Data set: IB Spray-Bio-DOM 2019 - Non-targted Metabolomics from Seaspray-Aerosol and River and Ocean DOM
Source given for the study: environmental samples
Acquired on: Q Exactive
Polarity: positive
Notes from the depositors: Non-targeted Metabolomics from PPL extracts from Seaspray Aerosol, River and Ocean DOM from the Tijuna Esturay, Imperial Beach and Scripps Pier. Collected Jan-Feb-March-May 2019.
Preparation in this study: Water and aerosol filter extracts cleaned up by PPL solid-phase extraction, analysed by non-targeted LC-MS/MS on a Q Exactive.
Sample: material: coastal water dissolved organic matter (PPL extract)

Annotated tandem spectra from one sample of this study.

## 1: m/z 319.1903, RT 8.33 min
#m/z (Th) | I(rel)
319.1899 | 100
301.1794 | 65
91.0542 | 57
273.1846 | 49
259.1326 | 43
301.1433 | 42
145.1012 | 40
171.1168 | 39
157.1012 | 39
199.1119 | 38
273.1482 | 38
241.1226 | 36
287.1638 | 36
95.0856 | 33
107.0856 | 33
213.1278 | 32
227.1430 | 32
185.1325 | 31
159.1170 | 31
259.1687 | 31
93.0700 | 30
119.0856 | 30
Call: Ion formula C19H27O4+; adduct and structure open. Estimated probability 1.00.

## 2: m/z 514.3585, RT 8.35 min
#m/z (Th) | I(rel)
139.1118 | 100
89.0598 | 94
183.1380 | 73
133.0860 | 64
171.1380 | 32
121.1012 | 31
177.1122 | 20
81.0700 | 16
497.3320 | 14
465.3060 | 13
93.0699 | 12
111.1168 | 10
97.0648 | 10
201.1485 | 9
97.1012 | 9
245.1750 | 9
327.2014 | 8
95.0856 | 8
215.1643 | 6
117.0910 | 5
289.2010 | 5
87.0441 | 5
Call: Fragments: 183.1380 C11H19O2+, 171.1380 C10H19O2+, 139.1118 C9H15O+, 133.0860 C6H13O3+, 121.1012 C9H13+, 89.0598 C4H9O2+. Likely formula C24H48O10 ([M+NH4]+, ion C24H52NO10+). Likely class: Fatty Acyls. Estimated probability 1.00.
Candidates for C24H48O10 [M+NH4]+, with the chance of each: 0.10 COC(=O)CCCCCCCCOCCOCCOCCOCCOCCOCCOCCO (in silico); 0.90 none of these

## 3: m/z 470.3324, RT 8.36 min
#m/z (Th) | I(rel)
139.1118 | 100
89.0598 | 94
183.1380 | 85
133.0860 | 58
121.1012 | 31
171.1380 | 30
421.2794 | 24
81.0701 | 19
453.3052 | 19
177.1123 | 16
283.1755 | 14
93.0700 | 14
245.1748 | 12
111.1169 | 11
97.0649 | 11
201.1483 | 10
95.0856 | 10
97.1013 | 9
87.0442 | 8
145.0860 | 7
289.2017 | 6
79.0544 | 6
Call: Likely formula C22H44O9 ([M+NH4]+, ion C22H48NO9+). Estimated probability 1.00.

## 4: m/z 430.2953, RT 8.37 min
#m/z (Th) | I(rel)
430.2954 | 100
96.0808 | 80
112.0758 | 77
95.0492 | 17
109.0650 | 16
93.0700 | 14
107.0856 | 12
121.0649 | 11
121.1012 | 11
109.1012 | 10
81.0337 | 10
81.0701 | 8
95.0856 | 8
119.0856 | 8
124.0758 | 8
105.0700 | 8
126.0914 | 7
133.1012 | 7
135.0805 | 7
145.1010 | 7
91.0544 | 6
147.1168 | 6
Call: Ion formula C26H40NO4+; adduct and structure open. Estimated probability 1.00.

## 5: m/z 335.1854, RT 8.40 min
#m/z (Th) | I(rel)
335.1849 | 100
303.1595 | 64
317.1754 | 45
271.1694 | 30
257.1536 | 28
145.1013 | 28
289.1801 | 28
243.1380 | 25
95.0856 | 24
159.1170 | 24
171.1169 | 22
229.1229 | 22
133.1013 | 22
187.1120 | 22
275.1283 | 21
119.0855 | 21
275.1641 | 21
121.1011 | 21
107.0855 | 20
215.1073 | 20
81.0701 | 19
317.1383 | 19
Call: Ion formula C19H27O5+; adduct and structure open. Estimated probability 1.00.

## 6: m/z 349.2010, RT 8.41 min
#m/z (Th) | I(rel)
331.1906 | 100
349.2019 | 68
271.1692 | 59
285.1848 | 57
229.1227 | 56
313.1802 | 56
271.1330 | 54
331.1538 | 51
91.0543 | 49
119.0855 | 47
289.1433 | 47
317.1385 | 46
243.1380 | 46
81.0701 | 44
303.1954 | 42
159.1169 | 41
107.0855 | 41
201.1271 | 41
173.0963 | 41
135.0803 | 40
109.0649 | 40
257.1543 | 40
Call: Peaks explained: 331.1906 C20H27O4+, 271.1692 C18H23O2+. Ion formula C20H29O5+; adduct and structure open. Estimated probability 1.00.

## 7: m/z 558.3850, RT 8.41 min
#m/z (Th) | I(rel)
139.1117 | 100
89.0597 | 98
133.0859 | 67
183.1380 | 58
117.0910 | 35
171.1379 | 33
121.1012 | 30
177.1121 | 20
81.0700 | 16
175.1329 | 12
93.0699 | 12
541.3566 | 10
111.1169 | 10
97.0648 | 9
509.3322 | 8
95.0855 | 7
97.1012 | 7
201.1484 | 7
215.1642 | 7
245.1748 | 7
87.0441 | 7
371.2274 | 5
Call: Likely formula C26H52O11 ([M+NH4]+, ion C26H56NO11+). Estimated probability 0.94.

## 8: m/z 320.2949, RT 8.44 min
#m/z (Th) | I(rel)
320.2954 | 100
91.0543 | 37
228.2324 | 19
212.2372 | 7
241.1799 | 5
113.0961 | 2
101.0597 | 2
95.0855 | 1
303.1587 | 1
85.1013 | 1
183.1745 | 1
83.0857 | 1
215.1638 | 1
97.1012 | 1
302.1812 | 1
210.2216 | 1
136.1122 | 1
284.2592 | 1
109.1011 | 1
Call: Ion formula C21H38NO+; adduct and structure open. Estimated probability 1.00.

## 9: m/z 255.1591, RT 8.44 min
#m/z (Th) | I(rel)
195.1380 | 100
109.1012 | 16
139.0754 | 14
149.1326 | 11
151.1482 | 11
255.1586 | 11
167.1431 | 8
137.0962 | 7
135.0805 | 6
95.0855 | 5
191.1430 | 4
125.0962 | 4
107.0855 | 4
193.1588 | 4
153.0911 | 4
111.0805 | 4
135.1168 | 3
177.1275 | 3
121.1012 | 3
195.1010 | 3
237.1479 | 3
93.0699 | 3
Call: Peaks explained: 195.1380 C12H19O2+, 139.0754 C8H11O2+, 109.1012 C8H13+. Ion formula C14H23O4+; adduct and structure open. Estimated probability 0.99.

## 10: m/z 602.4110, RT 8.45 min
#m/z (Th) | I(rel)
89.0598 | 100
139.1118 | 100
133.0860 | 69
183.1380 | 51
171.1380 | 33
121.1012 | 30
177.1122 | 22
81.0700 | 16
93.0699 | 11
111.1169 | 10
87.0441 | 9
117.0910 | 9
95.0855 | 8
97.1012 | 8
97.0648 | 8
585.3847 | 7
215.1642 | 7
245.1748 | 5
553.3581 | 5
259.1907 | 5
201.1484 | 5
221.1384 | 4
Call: Fragment formulas: 139.1118 C9H15O+, 89.0598 C4H9O2+. Likely formula C28H56O12 ([M+NH4]+, ion C28H60NO12+). Estimated probability 0.99.

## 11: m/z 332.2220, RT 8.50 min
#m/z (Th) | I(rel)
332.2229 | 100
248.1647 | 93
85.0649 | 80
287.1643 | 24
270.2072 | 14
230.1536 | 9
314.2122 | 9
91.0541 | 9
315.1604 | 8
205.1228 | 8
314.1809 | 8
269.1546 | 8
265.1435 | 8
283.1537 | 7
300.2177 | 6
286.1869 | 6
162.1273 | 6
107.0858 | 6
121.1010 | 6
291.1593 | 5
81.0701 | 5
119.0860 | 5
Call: Ion formula C20H30NO3+; adduct and structure open. Estimated probability 1.00.

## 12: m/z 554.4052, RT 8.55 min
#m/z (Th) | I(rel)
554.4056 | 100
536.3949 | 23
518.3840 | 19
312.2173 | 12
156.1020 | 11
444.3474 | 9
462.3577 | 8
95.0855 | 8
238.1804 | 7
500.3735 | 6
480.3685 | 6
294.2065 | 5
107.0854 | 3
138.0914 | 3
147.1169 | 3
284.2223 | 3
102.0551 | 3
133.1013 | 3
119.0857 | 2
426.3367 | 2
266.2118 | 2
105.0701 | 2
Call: Peaks explained: 536.3949 C31H54NO6+, 518.3840 C31H52NO5+. Likely formula C31H55NO7 ([M+H]+, ion C31H56NO7+). Estimated probability 0.89.

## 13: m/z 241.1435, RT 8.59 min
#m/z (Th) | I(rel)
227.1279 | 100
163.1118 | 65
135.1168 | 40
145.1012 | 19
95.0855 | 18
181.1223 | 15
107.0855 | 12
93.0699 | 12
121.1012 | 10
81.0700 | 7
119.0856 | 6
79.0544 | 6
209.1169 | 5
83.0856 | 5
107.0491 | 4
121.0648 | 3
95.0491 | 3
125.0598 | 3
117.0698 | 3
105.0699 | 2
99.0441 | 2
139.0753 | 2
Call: Fragments: 227.1279 C12H19O4+, 163.1118 C11H15O+, 135.1168 C10H15+. Likely formula C13H20O4 ([M+H]+, ion C13H21O4+). Estimated probability 0.99.

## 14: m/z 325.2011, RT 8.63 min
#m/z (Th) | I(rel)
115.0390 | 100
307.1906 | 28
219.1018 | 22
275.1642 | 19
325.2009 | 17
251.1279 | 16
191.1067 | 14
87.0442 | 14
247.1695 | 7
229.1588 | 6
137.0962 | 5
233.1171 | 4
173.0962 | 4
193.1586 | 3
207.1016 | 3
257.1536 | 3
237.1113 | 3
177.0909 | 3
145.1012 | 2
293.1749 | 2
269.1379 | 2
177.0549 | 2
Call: Ion formula C18H29O5+; adduct and structure open. Estimated probability 0.99.

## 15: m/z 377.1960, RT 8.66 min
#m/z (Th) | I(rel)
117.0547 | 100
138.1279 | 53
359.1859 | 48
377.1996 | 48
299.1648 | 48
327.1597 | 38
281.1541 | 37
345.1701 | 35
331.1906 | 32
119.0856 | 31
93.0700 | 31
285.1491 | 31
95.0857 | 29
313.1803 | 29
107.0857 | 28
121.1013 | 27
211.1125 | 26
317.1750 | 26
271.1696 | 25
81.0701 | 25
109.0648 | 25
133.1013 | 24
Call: Ion formula C21H29O6+; adduct and structure open. Estimated probability 1.00.

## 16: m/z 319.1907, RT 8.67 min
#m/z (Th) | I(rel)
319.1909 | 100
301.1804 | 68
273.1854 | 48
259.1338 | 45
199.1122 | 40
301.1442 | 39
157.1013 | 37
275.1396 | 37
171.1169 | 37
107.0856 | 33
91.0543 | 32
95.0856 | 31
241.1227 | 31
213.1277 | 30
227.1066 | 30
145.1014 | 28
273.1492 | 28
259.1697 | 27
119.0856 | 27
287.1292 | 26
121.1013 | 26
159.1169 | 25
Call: Ion formula C19H27O4+; adduct and structure open. Estimated probability 1.00.

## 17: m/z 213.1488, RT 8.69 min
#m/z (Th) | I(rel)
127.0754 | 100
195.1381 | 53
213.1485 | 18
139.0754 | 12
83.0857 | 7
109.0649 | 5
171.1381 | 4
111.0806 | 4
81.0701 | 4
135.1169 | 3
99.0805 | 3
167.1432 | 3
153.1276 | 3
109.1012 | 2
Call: Fragment formulas: 195.1381 C12H19O2+, 127.0754 C7H11O2+. Ion formula C12H21O3+; adduct and structure open. Estimated probability 1.00.

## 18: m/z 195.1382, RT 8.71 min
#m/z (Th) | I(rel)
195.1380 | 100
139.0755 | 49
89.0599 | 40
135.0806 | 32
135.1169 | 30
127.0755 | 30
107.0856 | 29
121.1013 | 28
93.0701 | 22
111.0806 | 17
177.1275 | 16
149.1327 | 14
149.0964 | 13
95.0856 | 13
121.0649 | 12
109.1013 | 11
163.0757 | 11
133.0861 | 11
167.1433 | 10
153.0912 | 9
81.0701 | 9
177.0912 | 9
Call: Ion formula C12H19O2+; adduct and structure open. Estimated probability 1.00.

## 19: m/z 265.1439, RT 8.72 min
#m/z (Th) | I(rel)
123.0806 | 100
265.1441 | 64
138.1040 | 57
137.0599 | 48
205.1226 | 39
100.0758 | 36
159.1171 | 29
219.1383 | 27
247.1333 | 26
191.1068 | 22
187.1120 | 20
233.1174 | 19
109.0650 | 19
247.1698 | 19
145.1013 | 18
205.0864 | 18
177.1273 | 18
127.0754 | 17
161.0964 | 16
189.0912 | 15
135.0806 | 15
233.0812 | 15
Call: Ion formula C15H21O4+; adduct and structure open. Estimated probability 1.00.

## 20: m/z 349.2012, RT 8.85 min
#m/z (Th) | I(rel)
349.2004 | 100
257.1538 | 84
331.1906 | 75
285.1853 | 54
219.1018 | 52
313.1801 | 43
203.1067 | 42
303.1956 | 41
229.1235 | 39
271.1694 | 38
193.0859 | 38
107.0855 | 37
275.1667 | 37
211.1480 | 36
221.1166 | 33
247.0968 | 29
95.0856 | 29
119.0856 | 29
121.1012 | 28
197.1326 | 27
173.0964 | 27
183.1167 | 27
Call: Fragments: 331.1906 C20H27O4+, 313.1801 C20H25O3+, 285.1853 C19H25O2+, 257.1538 C17H21O2+, 219.1018 C13H15O3+, 203.1067 C13H15O2+. Ion formula C20H29O5+; adduct and structure open. Estimated probability 1.00.

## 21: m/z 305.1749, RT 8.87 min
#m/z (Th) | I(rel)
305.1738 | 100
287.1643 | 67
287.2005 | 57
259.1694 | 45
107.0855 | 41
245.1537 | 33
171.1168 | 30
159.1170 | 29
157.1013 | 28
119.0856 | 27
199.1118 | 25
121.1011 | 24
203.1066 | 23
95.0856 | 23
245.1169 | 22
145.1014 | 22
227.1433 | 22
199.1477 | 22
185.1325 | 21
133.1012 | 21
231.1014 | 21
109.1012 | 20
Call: Fragments: 287.1643 C18H23O3+, 259.1694 C17H23O2+, 245.1537 C16H21O2+, 107.0855 C8H11+. Ion formula C18H25O4+; adduct and structure open. Estimated probability 1.00.

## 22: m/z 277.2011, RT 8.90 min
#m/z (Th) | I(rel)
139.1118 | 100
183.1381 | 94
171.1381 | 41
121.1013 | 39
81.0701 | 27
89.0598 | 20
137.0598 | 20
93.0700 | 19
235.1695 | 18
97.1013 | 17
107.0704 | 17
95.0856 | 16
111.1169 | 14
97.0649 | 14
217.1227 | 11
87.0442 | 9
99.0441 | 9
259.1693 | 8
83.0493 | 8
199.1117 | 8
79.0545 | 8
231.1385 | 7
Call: Likely formula C14H28O5 ([M+H]+, ion C14H29O5+). Estimated probability 0.95.

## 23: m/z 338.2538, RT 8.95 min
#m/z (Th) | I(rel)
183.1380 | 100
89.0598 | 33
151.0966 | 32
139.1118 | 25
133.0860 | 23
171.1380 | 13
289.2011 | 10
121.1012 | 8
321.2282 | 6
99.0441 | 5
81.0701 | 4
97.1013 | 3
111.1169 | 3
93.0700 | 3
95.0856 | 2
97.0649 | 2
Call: Likely formula C16H32O6 ([M+NH4]+, ion C16H36NO6+). Estimated probability 0.98.

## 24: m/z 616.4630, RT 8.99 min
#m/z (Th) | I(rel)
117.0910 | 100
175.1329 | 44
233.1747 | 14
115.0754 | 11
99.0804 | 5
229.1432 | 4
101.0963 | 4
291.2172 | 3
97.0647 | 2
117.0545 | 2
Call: Fragment formulas: 233.1747 C12H25O4+, 175.1329 C9H19O3+, 117.0910 C6H13O2+, 115.0754 C6H11O2+, 99.0804 C6H11O+. PPG (10), CC(O)COC(C)COC(C)COC(C)COC(C)COC(C)COC(C)COC(C)COC(C)COC(C)CO or a close isomer (C30H62O11, [M+NH4]+). Estimated probability 0.95.
Candidates for C30H62O11 [M+NH4]+, with the chance of each: 0.48 PPG (10), CC(O)COC(C)COC(C)COC(C)COC(C)COC(C)COC(C)COC(C)COC(C)COC(C)CO; 0.10 CC(O)COC(C)COC(C)COC(C)COC(C)COCC(C)OCC(C)OCC(C)OCC(C)OCC(C)O; 0.42 none of these

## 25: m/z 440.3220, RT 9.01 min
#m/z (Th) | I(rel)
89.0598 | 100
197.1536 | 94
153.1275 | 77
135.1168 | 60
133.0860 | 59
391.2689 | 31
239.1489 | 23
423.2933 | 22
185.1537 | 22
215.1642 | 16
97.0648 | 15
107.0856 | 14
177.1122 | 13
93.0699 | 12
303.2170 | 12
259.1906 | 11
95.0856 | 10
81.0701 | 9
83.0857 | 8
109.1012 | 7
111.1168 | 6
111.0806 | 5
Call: Likely formula C21H42O8 ([M+NH4]+, ion C21H46NO8+). Estimated probability 1.00.
